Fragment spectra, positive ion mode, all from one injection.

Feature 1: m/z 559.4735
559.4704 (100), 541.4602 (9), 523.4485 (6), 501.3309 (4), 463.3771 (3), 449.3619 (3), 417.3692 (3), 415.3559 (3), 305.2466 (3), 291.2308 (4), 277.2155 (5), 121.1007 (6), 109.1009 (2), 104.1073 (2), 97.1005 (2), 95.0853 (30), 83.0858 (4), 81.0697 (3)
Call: Tentative composition C36H63O4+. (p = 0.89).
Fragment ions: 559.4704 precursor | 541.4602 C36H61O3+ (H2O lost) | 523.4485 C36H59O2+ (2 H2O lost) | 463.3771 C29H51O4+ (C7H12 lost) | 449.3619 C28H49O4+ (C8H14 lost) | 415.3559 C28H47O2+ (C8H16O2 lost) | 305.2466 C20H33O2+ | 291.2308 C19H31O2+ | 277.2155 C18H29O2+ | 121.1007 C9H13+ | 109.1009 C8H13+ | 97.1005 C7H13+ | 95.0853 C7H11+ | 83.0858 C6H11+ | 81.0697 C6H9+

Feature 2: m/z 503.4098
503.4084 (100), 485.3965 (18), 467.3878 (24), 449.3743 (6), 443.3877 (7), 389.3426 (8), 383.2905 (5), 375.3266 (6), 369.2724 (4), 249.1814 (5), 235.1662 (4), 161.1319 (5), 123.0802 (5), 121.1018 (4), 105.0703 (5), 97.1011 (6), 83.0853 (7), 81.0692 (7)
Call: Composition C32H55O4+; not identified further. (p = 0.96).
Fragment ions: 503.4084 precursor | 485.3965 C32H53O3+ (H2O lost) | 467.3878 C32H51O2+ (2 H2O lost) | 443.3877 C30H51O2+ (C2H4O2 lost) | 389.3426 C26H45O2+ (C6H10O2 lost) | 375.3266 C25H43O2+ (C7H12O2 lost) | 161.1319 C12H17+ | 123.0802 C8H11O+ | 121.1018 C9H13+ | 105.0703 C8H9+ | 97.1011 C7H13+ | 83.0853 C6H11+ | 81.0692 C6H9+

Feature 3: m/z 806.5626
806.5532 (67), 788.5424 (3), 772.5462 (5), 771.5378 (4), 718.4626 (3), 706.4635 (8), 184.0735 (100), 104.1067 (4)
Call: No annotation.

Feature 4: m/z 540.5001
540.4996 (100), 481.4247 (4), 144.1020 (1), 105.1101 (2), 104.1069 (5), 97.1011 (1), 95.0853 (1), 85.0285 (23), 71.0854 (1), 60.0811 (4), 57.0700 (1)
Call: [M+H]+ of CAR 26:0, C33H65NO4 (rule-based lipid annotation).
Fragment ions: 540.4996 precursor | 481.4247 C30H57O4+ (C3H9N lost) | 104.1069 C5H14NO+ | 85.0285 C4H5O2+ | 60.0811 C3H10N+

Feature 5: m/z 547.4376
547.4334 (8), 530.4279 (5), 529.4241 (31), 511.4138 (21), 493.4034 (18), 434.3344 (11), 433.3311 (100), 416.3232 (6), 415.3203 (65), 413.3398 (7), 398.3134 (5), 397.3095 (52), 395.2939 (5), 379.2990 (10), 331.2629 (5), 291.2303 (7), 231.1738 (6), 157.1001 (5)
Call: Formula only (level 4): ion C34H59O5+; adduct uncertain.
Fragment ions: 547.4334 precursor | 529.4241 C34H57O4+ (H2O lost) | 511.4138 C34H55O3+ (2 H2O lost) | 493.4034 C34H53O2+ (3 H2O lost) | 433.3311 C27H45O4+ (C7H14O lost) | 415.3203 C27H43O3+ (C7H16O2 lost) | 413.3398 C28H45O2+ (C6H14O3 lost) | 331.2629 C22H35O2+ | 291.2303 C19H31O2+ | 231.1738 C16H23O+ | 157.1001 C12H13+

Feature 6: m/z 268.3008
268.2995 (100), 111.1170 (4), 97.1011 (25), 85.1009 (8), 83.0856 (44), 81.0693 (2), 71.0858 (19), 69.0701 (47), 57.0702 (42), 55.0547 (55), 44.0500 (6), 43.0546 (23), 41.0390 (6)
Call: Composition C18H38N+; not identified further. (p = 1.00).
Fragment ions: 268.2995 precursor | 111.1170 C8H15+ (C10H23N lost) | 97.1011 C7H13+ (C11H25N lost) | 85.1009 C6H13+ (C12H25N lost) | 83.0856 C6H11+ (C12H27N lost) | 71.0858 C5H11+ (C13H27N lost) | 69.0701 C5H9+ (C13H29N lost) | 57.0702 C4H9+ | 55.0547 C4H7+ | 44.0500 C2H6N+ | 43.0546 C3H7+ | 41.0390 C3H5+

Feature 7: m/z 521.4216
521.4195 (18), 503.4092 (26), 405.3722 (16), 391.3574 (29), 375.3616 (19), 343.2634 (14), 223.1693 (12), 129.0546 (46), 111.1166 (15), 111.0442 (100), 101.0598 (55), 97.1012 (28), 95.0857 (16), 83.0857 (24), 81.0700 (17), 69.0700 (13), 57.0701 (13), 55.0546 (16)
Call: Formula only (level 4): ion C32H57O5+; adduct uncertain.
Fragment ions: 521.4195 precursor | 503.4092 C32H55O4+ (H2O lost) | 405.3722 C27H49O2+ (C5H8O3 lost) | 391.3574 C26H47O2+ (C6H10O3 lost) | 375.3616 C26H47O+ (C6H10O4 lost) | 223.1693 C14H23O2+ | 129.0546 C6H9O3+ | 111.1166 C8H15+ | 111.0442 C6H7O2+ | 101.0598 C5H9O2+ | 97.1012 C7H13+ | 95.0857 C7H11+ | 83.0857 C6H11+ | 81.0700 C6H9+ | 69.0700 C5H9+ | 57.0701 C4H9+ | 55.0546 C4H7+

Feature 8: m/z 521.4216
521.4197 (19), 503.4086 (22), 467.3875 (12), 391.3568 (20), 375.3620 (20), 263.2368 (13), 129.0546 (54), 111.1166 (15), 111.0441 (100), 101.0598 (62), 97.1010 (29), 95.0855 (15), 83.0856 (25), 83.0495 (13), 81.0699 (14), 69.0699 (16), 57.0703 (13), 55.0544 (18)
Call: Ion C32H57O5+; neutral C32H56O5, RDBE 5; structure open.
Fragment ions: 521.4197 precursor | 503.4086 C32H55O4+ (H2O lost) | 467.3875 C32H51O2+ (3 H2O lost) | 391.3568 C26H47O2+ (C6H10O3 lost) | 375.3620 C26H47O+ (C6H10O4 lost) | 263.2368 C18H31O+ | 129.0546 C6H9O3+ | 111.1166 C8H15+ | 111.0441 C6H7O2+ | 101.0598 C5H9O2+ | 97.1010 C7H13+ | 95.0855 C7H11+ | 83.0856 C6H11+ | 83.0495 C5H7O+ | 81.0699 C6H9+ | 69.0699 C5H9+ | 57.0703 C4H9+ | 55.0544 C4H7+

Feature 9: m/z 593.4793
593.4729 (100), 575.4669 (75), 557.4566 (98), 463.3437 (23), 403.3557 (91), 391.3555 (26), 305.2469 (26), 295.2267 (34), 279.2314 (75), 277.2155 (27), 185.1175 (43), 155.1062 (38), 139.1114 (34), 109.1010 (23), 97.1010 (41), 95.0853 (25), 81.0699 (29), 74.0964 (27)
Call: No annotation.

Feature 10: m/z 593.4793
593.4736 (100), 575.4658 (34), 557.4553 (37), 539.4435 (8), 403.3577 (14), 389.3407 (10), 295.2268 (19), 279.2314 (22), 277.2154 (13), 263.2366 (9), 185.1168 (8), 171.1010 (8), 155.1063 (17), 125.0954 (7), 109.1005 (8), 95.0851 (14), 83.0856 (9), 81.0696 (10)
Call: Tentative composition C36H65O6+. (p = 0.69).
Fragment ions: 593.4736 precursor | 575.4658 C36H63O5+ (H2O lost) | 557.4553 C36H61O4+ (2 H2O lost) | 539.4435 C36H59O3+ (3 H2O lost) | 403.3577 C27H47O2+ (C9H18O4 lost) | 389.3407 C26H45O2+ | 295.2268 C18H31O3+ | 279.2314 C18H31O2+ | 277.2154 C18H29O2+ | 263.2366 C18H31O+ | 185.1168 C10H17O3+ | 171.1010 C9H15O3+ | 155.1063 C9H15O2+ | 125.0954 C8H13O+ | 109.1005 C8H13+ | 95.0851 C7H11+ | 83.0856 C6H11+ | 81.0696 C6H9+

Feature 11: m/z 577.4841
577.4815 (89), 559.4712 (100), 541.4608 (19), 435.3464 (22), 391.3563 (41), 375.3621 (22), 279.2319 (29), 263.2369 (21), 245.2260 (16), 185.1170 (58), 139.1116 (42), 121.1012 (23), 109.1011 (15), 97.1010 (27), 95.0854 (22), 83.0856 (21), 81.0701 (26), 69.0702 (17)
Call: Tentative composition C36H65O5+. (p = 0.71).
Fragment ions: 577.4815 precursor | 559.4712 C36H63O4+ (H2O lost) | 541.4608 C36H61O3+ (2 H2O lost) | 435.3464 C27H47O4+ (C9H18O lost) | 391.3563 C26H47O2+ (C10H18O3 lost) | 375.3621 C26H47O+ | 279.2319 C18H31O2+ | 263.2369 C18H31O+ | 245.2260 C18H29+ | 185.1170 C10H17O3+ | 139.1116 C9H15O+ | 121.1012 C9H13+ | 109.1011 C8H13+ | 97.1010 C7H13+ | 95.0854 C7H11+ | 83.0856 C6H11+ | 81.0701 C6H9+ | 69.0702 C5H9+

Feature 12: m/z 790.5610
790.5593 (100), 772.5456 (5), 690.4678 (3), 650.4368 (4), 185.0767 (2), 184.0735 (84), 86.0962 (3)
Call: Likely formula C42H80NO10P ([M+H]+, ion C42H81NO10P+). (p = 0.93).
Fragment ions: 790.5593 precursor | 772.5456 C42H79NO9P+ (H2O lost) | 650.4368 C33H65NO9P+ (C9H16O lost) | 184.0735 C5H15NO4P+

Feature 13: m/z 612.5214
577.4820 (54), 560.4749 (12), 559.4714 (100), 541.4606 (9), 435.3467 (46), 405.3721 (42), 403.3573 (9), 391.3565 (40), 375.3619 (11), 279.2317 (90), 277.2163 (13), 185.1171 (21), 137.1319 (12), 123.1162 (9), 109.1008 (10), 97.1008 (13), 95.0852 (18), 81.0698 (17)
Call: Likely formula C36H66O6 ([M+NH4]+, ion C36H70NO6+). (p = 0.93).
Fragment ions: 577.4820 C36H65O5+ (H2O + NH3 lost) | 559.4714 C36H63O4+ (2 H2O + NH3 lost) | 541.4606 C36H61O3+ (H9NO3 lost) | 405.3721 C27H49O2+ | 391.3565 C26H47O2+ | 375.3619 C26H47O+ | 279.2317 C18H31O2+ | 277.2163 C18H29O2+ | 185.1171 C10H17O3+ | 137.1319 C10H17+ | 123.1162 C9H15+ | 109.1008 C8H13+ | 97.1008 C7H13+ | 95.0852 C7H11+ | 81.0698 C6H9+

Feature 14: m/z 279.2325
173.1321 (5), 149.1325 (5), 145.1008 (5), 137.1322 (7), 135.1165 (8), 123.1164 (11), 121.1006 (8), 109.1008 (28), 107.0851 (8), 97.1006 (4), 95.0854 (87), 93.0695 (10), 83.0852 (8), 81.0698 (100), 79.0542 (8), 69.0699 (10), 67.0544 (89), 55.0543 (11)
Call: Composition C18H31O2+; not identified further. (p = 1.00) Possibly an in-source product of scan 13.
Fragment ions: 149.1325 C11H17+ (C7H14O2 lost) | 145.1008 C11H13+ (C7H18O2 lost) | 137.1322 C10H17+ (C8H14O2 lost) | 135.1165 C10H15+ (C8H16O2 lost) | 123.1164 C9H15+ (C9H16O2 lost) | 121.1006 C9H13+ (C9H18O2 lost) | 109.1008 C8H13+ (C10H18O2 lost) | 107.0851 C8H11+ (C10H20O2 lost) | 95.0854 C7H11+ (C11H20O2 lost) | 93.0695 C7H9+ (C11H22O2 lost) | 83.0852 C6H11+ (C12H20O2 lost) | 81.0698 C6H9+ (C12H22O2 lost) | 79.0542 C6H7+ | 69.0699 C5H9+ | 67.0544 C5H7+ | 55.0543 C4H7+

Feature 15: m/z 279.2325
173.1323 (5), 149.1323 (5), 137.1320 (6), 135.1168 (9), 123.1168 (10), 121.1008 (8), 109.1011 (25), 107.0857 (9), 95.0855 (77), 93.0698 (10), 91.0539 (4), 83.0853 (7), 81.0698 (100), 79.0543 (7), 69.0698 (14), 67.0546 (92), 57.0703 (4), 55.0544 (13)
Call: Composition C18H31O2+; not identified further. (p = 1.00).
Fragment ions: 149.1323 C11H17+ (C7H14O2 lost) | 137.1320 C10H17+ (C8H14O2 lost) | 135.1168 C10H15+ (C8H16O2 lost) | 123.1168 C9H15+ (C9H16O2 lost) | 121.1008 C9H13+ (C9H18O2 lost) | 109.1011 C8H13+ (C10H18O2 lost) | 107.0857 C8H11+ (C10H20O2 lost) | 95.0855 C7H11+ (C11H20O2 lost) | 93.0698 C7H9+ (C11H22O2 lost) | 91.0539 C7H7+ (C11H24O2 lost) | 83.0853 C6H11+ (C12H20O2 lost) | 81.0698 C6H9+ (C12H22O2 lost) | 79.0543 C6H7+ | 69.0698 C5H9+ | 67.0546 C5H7+ | 57.0703 C4H9+ | 55.0544 C4H7+

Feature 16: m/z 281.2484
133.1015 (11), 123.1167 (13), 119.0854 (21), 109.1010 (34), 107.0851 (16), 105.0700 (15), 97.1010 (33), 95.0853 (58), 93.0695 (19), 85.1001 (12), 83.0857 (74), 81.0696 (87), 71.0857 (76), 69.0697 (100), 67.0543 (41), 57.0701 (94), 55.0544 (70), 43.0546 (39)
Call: Composition C18H33O2+; not identified further. (p = 1.00).
Possible structures for C18H34O3 [M+H-H2O]+ (probability): 0.30 10-Oxooctadecanoic acid, CCCCCCCCC(=O)CCCCCCCCC(=O)O | 0.03 FA 18:1+1O, CCCCCCCCC1OC1CCCCCCCC(=O)O | 0.67 other
Fragment ions: 133.1015 C10H13+ (C8H20O2 lost) | 123.1167 C9H15+ (C9H18O2 lost) | 119.0854 C9H11+ (C9H22O2 lost) | 109.1010 C8H13+ (C10H20O2 lost) | 107.0851 C8H11+ (C10H22O2 lost) | 105.0700 C8H9+ (C10H24O2 lost) | 97.1010 C7H13+ (C11H20O2 lost) | 95.0853 C7H11+ (C11H22O2 lost) | 93.0695 C7H9+ (C11H24O2 lost) | 85.1001 C6H13+ (C12H20O2 lost) | 83.0857 C6H11+ (C12H22O2 lost) | 81.0696 C6H9+ | 71.0857 C5H11+ | 69.0697 C5H9+ | 67.0543 C5H7+ | 57.0701 C4H9+ | 55.0544 C4H7+ | 43.0546 C3H7+

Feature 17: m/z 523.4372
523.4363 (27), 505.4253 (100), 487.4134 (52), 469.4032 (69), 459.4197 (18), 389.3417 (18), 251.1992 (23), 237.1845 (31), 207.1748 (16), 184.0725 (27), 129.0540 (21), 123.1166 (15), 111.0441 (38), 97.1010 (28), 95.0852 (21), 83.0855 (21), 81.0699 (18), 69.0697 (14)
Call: Tentative composition C32H59O5+. (p = 0.79).
Fragment ions: 523.4363 precursor | 505.4253 C32H57O4+ (H2O lost) | 487.4134 C32H55O3+ (2 H2O lost) | 469.4032 C32H53O2+ (3 H2O lost) | 459.4197 C31H55O2+ (CH2O2 + H2O lost) | 389.3417 C26H45O2+ (C6H14O3 lost) | 251.1992 C16H27O2+ | 237.1845 C15H25O2+ | 207.1748 C14H23O+ | 184.0725 C9H12O4+• | 129.0540 C6H9O3+ | 123.1166 C9H15+ | 111.0441 C6H7O2+ | 97.1010 C7H13+ | 95.0852 C7H11+ | 83.0855 C6H11+ | 81.0699 C6H9+ | 69.0697 C5H9+

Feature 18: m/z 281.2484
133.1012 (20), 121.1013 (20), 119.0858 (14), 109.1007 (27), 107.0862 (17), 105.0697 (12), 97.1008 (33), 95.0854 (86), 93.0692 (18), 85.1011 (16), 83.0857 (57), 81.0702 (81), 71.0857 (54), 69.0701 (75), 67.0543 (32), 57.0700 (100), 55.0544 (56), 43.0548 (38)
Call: Composition C18H33O2+; not identified further. (p = 1.00).
Possible structures for C18H34O3 [M+H-H2O]+ (probability): 0.30 10-Oxooctadecanoic acid, CCCCCCCCC(=O)CCCCCCCCC(=O)O | 0.03 FA 18:1+1O, CCCCCCCCC1OC1CCCCCCCC(=O)O | 0.67 other
Fragment ions: 133.1012 C10H13+ (C8H20O2 lost) | 121.1013 C9H13+ (C9H20O2 lost) | 119.0858 C9H11+ (C9H22O2 lost) | 109.1007 C8H13+ (C10H20O2 lost) | 107.0862 C8H11+ (C10H22O2 lost) | 105.0697 C8H9+ (C10H24O2 lost) | 97.1008 C7H13+ (C11H20O2 lost) | 95.0854 C7H11+ (C11H22O2 lost) | 93.0692 C7H9+ (C11H24O2 lost) | 85.1011 C6H13+ (C12H20O2 lost) | 83.0857 C6H11+ (C12H22O2 lost) | 81.0702 C6H9+ | 71.0857 C5H11+ | 69.0701 C5H9+ | 67.0543 C5H7+ | 57.0700 C4H9+ | 55.0544 C4H7+ | 43.0548 C3H7+

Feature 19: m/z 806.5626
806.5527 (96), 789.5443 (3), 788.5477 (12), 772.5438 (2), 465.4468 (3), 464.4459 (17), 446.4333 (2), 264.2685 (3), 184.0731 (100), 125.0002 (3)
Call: Unknown.

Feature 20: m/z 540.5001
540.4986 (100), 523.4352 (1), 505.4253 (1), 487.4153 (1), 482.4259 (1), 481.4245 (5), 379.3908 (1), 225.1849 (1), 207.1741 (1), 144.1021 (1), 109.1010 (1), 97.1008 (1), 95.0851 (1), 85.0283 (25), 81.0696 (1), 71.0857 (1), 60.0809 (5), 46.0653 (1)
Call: Fragments are those of a acylcarnitine. Mass fits CAR 26:0, C33H65NO4, as [M+H]+.
Fragment ions: 540.4986 precursor | 481.4245 C30H57O4+ (C3H9N lost) | 85.0283 C4H5O2+ | 60.0809 C3H10N+ | 46.0653 C2H8N+

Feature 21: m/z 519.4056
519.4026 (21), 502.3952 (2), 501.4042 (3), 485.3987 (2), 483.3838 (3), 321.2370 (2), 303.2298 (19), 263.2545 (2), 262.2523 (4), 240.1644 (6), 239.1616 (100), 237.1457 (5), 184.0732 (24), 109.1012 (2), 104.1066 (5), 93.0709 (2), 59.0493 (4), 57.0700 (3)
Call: No annotation.

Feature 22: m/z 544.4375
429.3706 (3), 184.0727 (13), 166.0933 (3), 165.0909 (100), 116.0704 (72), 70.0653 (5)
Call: Composition C34H58NO4+; not identified further. (p = 0.95).
Fragment ions: 184.0727 C9H12O4+• | 165.0909 C10H13O2+ | 116.0704 C5H10NO2+ | 70.0653 C4H8N+

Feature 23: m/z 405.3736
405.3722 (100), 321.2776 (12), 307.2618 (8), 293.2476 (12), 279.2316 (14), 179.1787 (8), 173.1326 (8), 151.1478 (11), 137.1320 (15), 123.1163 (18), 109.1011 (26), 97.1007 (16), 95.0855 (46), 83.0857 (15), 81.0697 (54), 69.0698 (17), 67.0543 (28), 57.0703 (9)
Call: Composition C27H49O2+; not identified further. Class: Fatty Acyls. (p = 0.92).
Fragment ions: 405.3722 precursor | 321.2776 C21H37O2+ (C6H12 lost) | 307.2618 C20H35O2+ (C7H14 lost) | 293.2476 C19H33O2+ (C8H16 lost) | 279.2316 C18H31O2+ (C9H18 lost) | 179.1787 C13H23+ | 173.1326 C13H17+ | 151.1478 C11H19+ | 137.1320 C10H17+ | 123.1163 C9H15+ | 109.1011 C8H13+ | 97.1007 C7H13+ | 95.0855 C7H11+ | 83.0857 C6H11+ | 81.0697 C6H9+ | 69.0698 C5H9+ | 67.0543 C5H7+ | 57.0703 C4H9+

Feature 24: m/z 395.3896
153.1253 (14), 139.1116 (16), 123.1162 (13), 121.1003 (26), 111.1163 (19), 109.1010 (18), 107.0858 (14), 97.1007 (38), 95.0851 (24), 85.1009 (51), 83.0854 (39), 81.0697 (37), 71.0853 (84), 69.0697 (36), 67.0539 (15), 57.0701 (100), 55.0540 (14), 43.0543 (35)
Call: Composition C26H51O2+; not identified further. (p = 0.99).
Fragment ions: 139.1116 C9H15O+ | 123.1162 C9H15+ | 121.1003 C9H13+ | 111.1163 C8H15+ | 109.1010 C8H13+ | 107.0858 C8H11+ | 97.1007 C7H13+ | 95.0851 C7H11+ | 85.1009 C6H13+ | 83.0854 C6H11+ | 81.0697 C6H9+ | 71.0853 C5H11+ | 69.0697 C5H9+ | 67.0539 C5H7+ | 57.0701 C4H9+ | 55.0540 C4H7+ | 43.0543 C3H7+

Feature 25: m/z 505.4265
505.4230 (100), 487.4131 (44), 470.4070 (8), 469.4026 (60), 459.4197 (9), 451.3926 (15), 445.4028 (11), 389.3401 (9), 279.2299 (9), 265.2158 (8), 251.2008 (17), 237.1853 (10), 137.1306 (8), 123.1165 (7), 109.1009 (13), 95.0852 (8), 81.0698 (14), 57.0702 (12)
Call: Composition C32H57O4+; not identified further. (p = 0.97).
Fragment ions: 505.4230 precursor | 487.4131 C32H55O3+ (H2O lost) | 469.4026 C32H53O2+ (2 H2O lost) | 459.4197 C31H55O2+ (CH2O2 lost) | 451.3926 C32H51O+ (3 H2O lost) | 445.4028 C30H53O2+ (C2H4O2 lost) | 389.3401 C26H45O2+ (C6H12O2 lost) | 265.2158 C17H29O2+ | 251.2008 C16H27O2+ | 237.1853 C15H25O2+ | 123.1165 C9H15+ | 109.1009 C8H13+ | 95.0852 C7H11+ | 81.0698 C6H9+ | 57.0702 C4H9+

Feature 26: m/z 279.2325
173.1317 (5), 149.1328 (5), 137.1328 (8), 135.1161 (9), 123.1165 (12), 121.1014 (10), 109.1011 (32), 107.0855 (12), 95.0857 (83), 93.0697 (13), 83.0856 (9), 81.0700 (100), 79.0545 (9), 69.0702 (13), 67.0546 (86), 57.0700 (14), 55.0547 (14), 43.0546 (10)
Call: Composition C18H31O2+; not identified further. Class: Fatty Acyls. (p = 1.00).
Fragment ions: 149.1328 C11H17+ (C7H14O2 lost) | 137.1328 C10H17+ (C8H14O2 lost) | 135.1161 C10H15+ (C8H16O2 lost) | 123.1165 C9H15+ (C9H16O2 lost) | 121.1014 C9H13+ (C9H18O2 lost) | 109.1011 C8H13+ (C10H18O2 lost) | 107.0855 C8H11+ (C10H20O2 lost) | 95.0857 C7H11+ (C11H20O2 lost) | 93.0697 C7H9+ (C11H22O2 lost) | 83.0856 C6H11+ (C12H20O2 lost) | 81.0700 C6H9+ (C12H22O2 lost) | 79.0545 C6H7+ | 69.0702 C5H9+ | 67.0546 C5H7+ | 57.0700 C4H9+ | 55.0547 C4H7+ | 43.0546 C3H7+

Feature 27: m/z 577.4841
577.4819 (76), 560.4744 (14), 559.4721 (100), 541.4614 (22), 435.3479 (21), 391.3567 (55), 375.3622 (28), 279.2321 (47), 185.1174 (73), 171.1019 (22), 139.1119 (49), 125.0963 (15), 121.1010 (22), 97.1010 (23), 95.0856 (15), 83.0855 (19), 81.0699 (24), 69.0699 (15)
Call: Tentative composition C36H65O5+. (p = 0.71).
Fragment ions: 577.4819 precursor | 559.4721 C36H63O4+ (H2O lost) | 541.4614 C36H61O3+ (2 H2O lost) | 435.3479 C27H47O4+ (C9H18O lost) | 391.3567 C26H47O2+ (C10H18O3 lost) | 375.3622 C26H47O+ | 279.2321 C18H31O2+ | 185.1174 C10H17O3+ | 171.1019 C9H15O3+ | 139.1119 C9H15O+ | 125.0963 C8H13O+ | 121.1010 C9H13+ | 97.1010 C7H13+ | 95.0856 C7H11+ | 83.0855 C6H11+ | 81.0699 C6H9+ | 69.0699 C5H9+

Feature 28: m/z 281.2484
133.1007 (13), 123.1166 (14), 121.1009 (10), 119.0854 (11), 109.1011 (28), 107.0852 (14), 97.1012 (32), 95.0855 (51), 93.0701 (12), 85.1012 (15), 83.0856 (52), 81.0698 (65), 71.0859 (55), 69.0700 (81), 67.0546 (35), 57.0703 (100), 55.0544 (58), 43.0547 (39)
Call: Composition C18H33O2+; not identified further. (p = 1.00).
Fragment ions: 133.1007 C10H13+ (C8H20O2 lost) | 123.1166 C9H15+ (C9H18O2 lost) | 121.1009 C9H13+ (C9H20O2 lost) | 119.0854 C9H11+ (C9H22O2 lost) | 109.1011 C8H13+ (C10H20O2 lost) | 107.0852 C8H11+ (C10H22O2 lost) | 97.1012 C7H13+ (C11H20O2 lost) | 95.0855 C7H11+ (C11H22O2 lost) | 93.0701 C7H9+ (C11H24O2 lost) | 85.1012 C6H13+ (C12H20O2 lost) | 83.0856 C6H11+ (C12H22O2 lost) | 81.0698 C6H9+ | 71.0859 C5H11+ | 69.0700 C5H9+ | 67.0546 C5H7+ | 57.0703 C4H9+ | 55.0544 C4H7+ | 43.0547 C3H7+

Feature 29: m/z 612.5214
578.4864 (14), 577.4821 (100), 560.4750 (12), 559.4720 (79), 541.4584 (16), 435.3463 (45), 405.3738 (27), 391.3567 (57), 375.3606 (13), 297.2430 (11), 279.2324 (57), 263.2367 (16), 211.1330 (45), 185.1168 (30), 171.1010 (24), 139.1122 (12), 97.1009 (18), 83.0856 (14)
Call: Likely formula C36H66O6 ([M+NH4]+, ion C36H70NO6+). (p = 0.91).
Fragment ions: 577.4821 C36H65O5+ (H2O + NH3 lost) | 559.4720 C36H63O4+ (2 H2O + NH3 lost) | 405.3738 C27H49O2+ | 391.3567 C26H47O2+ | 375.3606 C26H47O+ | 297.2430 C18H33O3+ | 279.2324 C18H31O2+ | 263.2367 C18H31O+ | 211.1330 C12H19O3+ | 185.1168 C10H17O3+ | 171.1010 C9H15O3+ | 139.1122 C9H15O+ | 97.1009 C7H13+ | 83.0856 C6H11+

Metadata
Sample origin: Homo sapiens
Mass spectrometer: 6545 Q-TOF LC/MS
Sample: dose: 10 uL injection
Study: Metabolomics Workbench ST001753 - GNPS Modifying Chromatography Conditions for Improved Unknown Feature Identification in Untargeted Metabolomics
